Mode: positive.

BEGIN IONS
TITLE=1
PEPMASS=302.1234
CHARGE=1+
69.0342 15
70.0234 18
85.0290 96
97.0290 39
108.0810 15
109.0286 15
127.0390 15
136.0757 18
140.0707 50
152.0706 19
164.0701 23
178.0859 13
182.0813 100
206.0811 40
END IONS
Ion C13H20NO7+, likely [M+H]+ of C13H19NO7; structure open. (p = 0.96). Collision energy 27.5.
Structure candidates for C13H19NO7 [M+H]+, most likely first: 0.35 CCC1=C(C)C(=O)N(C2OC(CO)C(O)C(O)C2O)C1=O; 0.65 none of these

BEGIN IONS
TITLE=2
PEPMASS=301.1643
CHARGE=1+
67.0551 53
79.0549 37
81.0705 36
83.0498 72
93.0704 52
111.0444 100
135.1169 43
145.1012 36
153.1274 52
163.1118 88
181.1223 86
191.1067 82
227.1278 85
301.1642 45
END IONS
Ion formula probably C15H25O6+. (p = 0.88). Collision energy 27.5.

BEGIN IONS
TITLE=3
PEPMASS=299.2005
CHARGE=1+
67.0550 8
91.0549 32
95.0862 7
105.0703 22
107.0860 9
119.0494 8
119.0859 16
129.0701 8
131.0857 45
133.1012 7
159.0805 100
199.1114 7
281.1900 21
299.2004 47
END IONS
Composition C20H27O2+; not identified further. (p = 1.00). Collision energy 27.5.

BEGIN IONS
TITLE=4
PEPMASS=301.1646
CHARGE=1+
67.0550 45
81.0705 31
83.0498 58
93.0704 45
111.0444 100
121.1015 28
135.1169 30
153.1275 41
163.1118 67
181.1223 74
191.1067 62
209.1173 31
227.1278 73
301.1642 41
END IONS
Ion formula probably C15H25O6+. (p = 0.88). Collision energy 27.5.

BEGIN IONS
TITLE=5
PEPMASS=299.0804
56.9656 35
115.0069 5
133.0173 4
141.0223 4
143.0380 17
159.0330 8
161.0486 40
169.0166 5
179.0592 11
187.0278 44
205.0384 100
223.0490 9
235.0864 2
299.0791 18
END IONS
Unassigned. Collision energy 27.5.

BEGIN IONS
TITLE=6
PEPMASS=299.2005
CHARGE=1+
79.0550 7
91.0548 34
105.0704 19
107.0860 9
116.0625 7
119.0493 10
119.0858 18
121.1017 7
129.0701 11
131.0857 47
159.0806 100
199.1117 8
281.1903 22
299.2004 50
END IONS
Composition C20H27O2+; not identified further. (p = 1.00). Collision energy 27.5.

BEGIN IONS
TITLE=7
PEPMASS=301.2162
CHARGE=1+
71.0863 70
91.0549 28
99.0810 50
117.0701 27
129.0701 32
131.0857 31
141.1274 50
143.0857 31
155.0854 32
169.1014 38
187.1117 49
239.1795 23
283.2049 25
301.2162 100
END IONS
Composition C20H29O2+; not identified further. (p = 0.99). Collision energy 27.5.

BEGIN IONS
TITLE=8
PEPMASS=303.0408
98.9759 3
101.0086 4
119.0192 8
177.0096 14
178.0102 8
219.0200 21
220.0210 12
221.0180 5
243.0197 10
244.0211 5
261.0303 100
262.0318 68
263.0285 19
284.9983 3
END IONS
No annotation. Collision energy 27.5.

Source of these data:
Source given for the study: Lygodium japonicum
Instrument: Q Exactive
Data set: Reference metabolome of Lygodium japonicum, several tissues, redundant spectra removed
